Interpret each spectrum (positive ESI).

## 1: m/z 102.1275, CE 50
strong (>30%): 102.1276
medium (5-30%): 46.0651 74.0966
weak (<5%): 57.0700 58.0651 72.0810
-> Ion formula C6H16N+; adduct and structure open. (p = 1.00). Elutes at 1047 s.
Annotated peaks: 46.0651 C2H8N+ (loss of C4H8); 57.0700 C4H9+ (loss of C2H7N); 58.0651 C3H8N+ (loss of C3H8); 72.0810 C4H10N+ (loss of C2H6); 74.0966 C4H12N+ (loss of C2H4); 102.1276 C6H16N+ precursor

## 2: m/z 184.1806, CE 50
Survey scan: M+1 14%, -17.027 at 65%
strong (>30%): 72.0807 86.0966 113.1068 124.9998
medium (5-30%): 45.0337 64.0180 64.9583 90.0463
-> Ion formula C10H22N3+; adduct and structure open. (p = 0.99). Elutes at 1047 s.
Annotated peaks: 64.0180 C4H2N+; 72.0807 C4H10N+; 86.0966 C5H12N+ (loss of C5H10N2); 90.0463 C7H6+•; 113.1068 C6H13N2+ (loss of C4H9N)

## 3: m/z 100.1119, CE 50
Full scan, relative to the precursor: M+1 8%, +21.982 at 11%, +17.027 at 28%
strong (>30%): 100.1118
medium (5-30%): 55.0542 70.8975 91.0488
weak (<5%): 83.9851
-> Ion formula C6H14N+; adduct and structure open. (p = 1.00). Elutes at 1047 s.
Annotated peaks: 55.0542 C4H7+ (loss of C2H7N); 100.1118 C6H14N+ precursor

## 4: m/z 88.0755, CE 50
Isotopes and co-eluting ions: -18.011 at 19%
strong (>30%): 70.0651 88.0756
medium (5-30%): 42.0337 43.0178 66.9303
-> C4H10NO+; most likely C4H9NO as [M+H]+. No structure assigned. (p = 0.92). Elutes at 1049 s.
Candidates for C4H9NO [M+H]+, with the chance of each: Dimethylacetamide, CC(=O)N(C)C: 0.15; N-ethylacetamide, CCNC(C)=O: 0.06; 2-(1-Aziridinyl)ethanol, OCCN1CC1: 0.04; none of these: 0.75
Annotated peaks: 42.0337 C2H4N+ (loss of C2H6O); 43.0178 C2H3O+ (loss of C2H7N); 70.0651 C4H8N+ (loss of H2O); 88.0756 C4H10NO+ precursor

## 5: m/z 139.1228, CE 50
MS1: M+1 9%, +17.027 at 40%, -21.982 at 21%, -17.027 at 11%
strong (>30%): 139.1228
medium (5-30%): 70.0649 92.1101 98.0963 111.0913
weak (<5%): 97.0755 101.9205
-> Ion formula C8H15N2+; adduct and structure open. (p = 1.00). Elutes at 1049 s.
Annotated peaks: 70.0649 C4H8N+ (loss of C4H7N); 97.0755 C5H9N2+ (loss of C3H6); 98.0963 C6H12N+ (loss of C2H3N); 111.0913 C6H11N2+ (loss of C2H4); 139.1228 C8H15N2+ precursor

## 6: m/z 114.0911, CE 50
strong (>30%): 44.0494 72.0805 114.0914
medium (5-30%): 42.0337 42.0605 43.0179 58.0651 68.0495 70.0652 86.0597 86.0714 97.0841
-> Ion formula C6H12NO+; adduct and structure open. (p = 0.97). Elutes at 1049 s.
Annotated peaks: 42.0337 C2H4N+ (loss of C4H8O); 43.0179 C2H3O+ (loss of C4H9N); 44.0494 C2H6N+ (loss of C4H6O); 58.0651 C3H8N+ (loss of C3H4O); 68.0495 C4H6N+ (loss of C2H6O); 70.0652 C4H8N+ (loss of C2H4O); 72.0805 C4H10N+ (loss of C2H2O); 86.0597 C4H8NO+ (loss of C2H4); 114.0914 C6H12NO+ precursor

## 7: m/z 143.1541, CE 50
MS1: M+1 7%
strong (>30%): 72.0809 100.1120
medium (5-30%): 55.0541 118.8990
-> Ion formula C8H19N2+; adduct and structure open. (p = 1.00). Elutes at 1049 s.
Annotated peaks: 55.0541 C4H7+ (loss of C4H12N2); 72.0809 C4H10N+ (loss of C4H9N); 100.1120 C6H14N+ (loss of C2H5N)

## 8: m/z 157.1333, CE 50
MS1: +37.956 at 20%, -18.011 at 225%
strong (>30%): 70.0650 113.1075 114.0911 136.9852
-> C8H17N2O+; most likely C8H16N2O as [M+H]+. No structure assigned. (p = 0.91). Elutes at 1049 s.
Annotated peaks: 70.0650 C4H8N+ (loss of C4H9NO); 113.1075 C6H13N2+ (loss of C2H4O); 114.0911 C6H12NO+ (loss of C2H5N)

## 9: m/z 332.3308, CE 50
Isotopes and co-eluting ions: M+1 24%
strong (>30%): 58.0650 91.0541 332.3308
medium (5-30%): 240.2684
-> Ion formula C23H42N+; adduct and structure open. (p = 1.00). Elutes at 1050 s.
Annotated peaks: 58.0650 C3H8N+; 91.0541 C7H7+; 240.2684 C16H34N+ (loss of C7H8); 332.3308 C23H42N+ precursor

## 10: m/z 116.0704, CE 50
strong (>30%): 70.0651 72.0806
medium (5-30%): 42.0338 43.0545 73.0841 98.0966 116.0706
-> Best structure, with high confidence: Proline, O=C(O)C1CCCN1 (C5H9NO2, [M+H]+). Likely class: Carboxylic acids and derivatives. (p = 0.91). Elutes at 1050 s.
Candidates for C5H9NO2 [M+H]+, with the chance of each: Proline, O=C(O)C1CCCN1: 0.91; none of these: 0.09
Annotated peaks: 42.0338 C2H4N+ (loss of C3H6O2); 43.0545 C3H7+ (loss of C2H3NO2); 70.0651 C4H8N+ pyrrolinium (proline/pyrrolidine immonium); 72.0806 C4H10N+ (loss of CO2); 116.0706 C5H10NO2+ precursor

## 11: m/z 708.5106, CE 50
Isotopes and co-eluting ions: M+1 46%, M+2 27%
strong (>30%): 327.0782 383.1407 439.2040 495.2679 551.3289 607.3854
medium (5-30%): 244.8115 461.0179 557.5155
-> Not annotated. Elutes at 1050 s.

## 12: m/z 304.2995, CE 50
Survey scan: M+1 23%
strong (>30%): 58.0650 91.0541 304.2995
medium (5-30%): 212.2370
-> [M]+ of C21H38N: Benzododecinium, CCCCCCCCCCCC[N+](C)(C)Cc1ccccc1, or an isomer much like it. (p = 0.97). Elutes at 1051 s.
Candidates for C21H38N [M]+, with the chance of each: Benzododecinium, CCCCCCCCCCCC[N+](C)(C)Cc1ccccc1: 0.97; none of these: 0.03
Annotated peaks: 58.0650 C3H8N+; 91.0541 C7H7+; 212.2370 C14H30N+ (loss of C7H8); 304.2995 C21H38N+ precursor

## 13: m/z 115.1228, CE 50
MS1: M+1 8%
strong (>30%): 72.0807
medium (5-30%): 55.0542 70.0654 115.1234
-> C6H15N2+; most likely C6H14N2 as [M+H]+. No structure assigned. (p = 0.74). Elutes at 1051 s.
Candidates for C6H14N2 [M+H]+, with the chance of each: 2,4,5-trimethylimidazolidine, CC1NC(C)C(C)N1: 0.05; 2-methyl-1,3-diazepane, CC1NCCCCN1: 0.04; N'-ethenylbutane-1,4-diamine, C=CNCCCCN: 0.04; 2-(aziridin-1-yl)-2-methylpropan-1-amine, CC(C)(CN)N1CC1: 0.03; none of these: 0.84
Annotated peaks: 55.0542 C4H7+ (loss of C2H8N2); 70.0654 C4H8N+ (loss of C2H7N); 72.0807 C4H10N+ (loss of C2H5N); 115.1234 C6H15N2+ precursor

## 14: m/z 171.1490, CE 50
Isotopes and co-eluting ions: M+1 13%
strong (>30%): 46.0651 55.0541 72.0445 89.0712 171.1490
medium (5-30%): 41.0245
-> Best structure, with high confidence: 3-Cyclohexyl-1,1-dimethylurea, CN(C)C(=O)NC1CCCCC1 (C9H18N2O, [M+H]+). (p = 0.91). Elutes at 1052 s.
Candidates for C9H18N2O [M+H]+, with the chance of each: 3-Cyclohexyl-1,1-dimethylurea, CN(C)C(=O)NC1CCCCC1: 0.91; none of these: 0.09
Annotated peaks: 46.0651 C2H8N+; 55.0541 C4H7+; 72.0445 C3H6NO+ (loss of C6H13N); 89.0712 C3H9N2O+ (loss of C6H10); 171.1490 C9H19N2O+ precursor

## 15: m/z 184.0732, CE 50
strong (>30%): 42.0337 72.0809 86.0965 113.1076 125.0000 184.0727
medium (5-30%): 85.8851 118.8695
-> Ion formula C5H15NO4P+; adduct and structure open. (p = 1.00). Elutes at 1052 s.
Annotated peaks: 42.0337 C2H4N+; 72.0809 C4H10N+; 86.0965 C5H12N+ (loss of H3PO4); 125.0000 C2H6O4P+ (loss of C3H9N); 184.0727 C5H15NO4P+ precursor

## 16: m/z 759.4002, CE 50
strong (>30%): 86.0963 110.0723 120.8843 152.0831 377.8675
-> Unassigned. Elutes at 1052 s.

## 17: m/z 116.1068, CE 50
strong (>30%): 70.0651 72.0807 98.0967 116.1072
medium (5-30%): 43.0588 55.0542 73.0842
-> Ion formula C6H14NO+; adduct and structure open. (p = 1.00). Elutes at 1052 s.
Annotated peaks: 55.0542 C4H7+ (loss of C2H7NO); 70.0651 C4H8N+ (loss of C2H6O); 72.0807 C4H10N+ (loss of C2H4O); 98.0967 C6H12N+ (loss of H2O); 116.1072 C6H14NO+ precursor

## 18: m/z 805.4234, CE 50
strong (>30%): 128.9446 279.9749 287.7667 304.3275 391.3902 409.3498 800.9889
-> No confident match or formula. Elutes at 1052 s.

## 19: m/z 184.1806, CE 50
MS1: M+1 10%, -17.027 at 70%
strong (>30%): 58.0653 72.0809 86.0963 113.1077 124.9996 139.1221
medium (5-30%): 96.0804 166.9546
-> Ion formula C10H22N3+; adduct and structure open. (p = 0.99). Elutes at 1053 s.
Annotated peaks: 58.0653 C3H8N+; 72.0809 C4H10N+; 86.0963 C5H12N+ (loss of C5H10N2); 96.0804 C6H10N+ (loss of C4H12N2); 113.1077 C6H13N2+ (loss of C4H9N); 139.1221 C8H15N2+ (loss of C2H7N)

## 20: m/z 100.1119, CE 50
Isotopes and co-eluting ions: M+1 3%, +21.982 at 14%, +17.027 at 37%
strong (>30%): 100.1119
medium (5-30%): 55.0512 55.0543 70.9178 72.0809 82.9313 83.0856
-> Ion formula C6H14N+; adduct and structure open. (p = 0.99). Elutes at 1053 s.
Candidates for C6H13N [M+H]+, with the chance of each: 2-ethyl-3-methylazetidine, CCC1NCC1C: 0.10; CC1CCCCN1: 0.09; 2-methylpent-3-en-1-amine, CC=CC(C)CN: 0.07; 3-methylpent-3-en-2-amine, CC=C(C)C(C)N: 0.07; none of these: 0.67
Annotated peaks: 55.0543 C4H7+ (loss of C2H7N); 72.0809 C4H10N+ (loss of C2H4); 83.0856 C6H11+ (loss of NH3); 100.1119 C6H14N+ precursor

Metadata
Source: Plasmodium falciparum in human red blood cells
MS platform: Thermo Orbitrap Exploris 240
This injection: time: 12 h; strain: PfD7-GFP; health: infected; material: red blood cells; dose: 41 µM; chromatography: HILIC; Atlantis Premier BEH Z-HILIC (100 x 2.1mm, 1.7um)
Title: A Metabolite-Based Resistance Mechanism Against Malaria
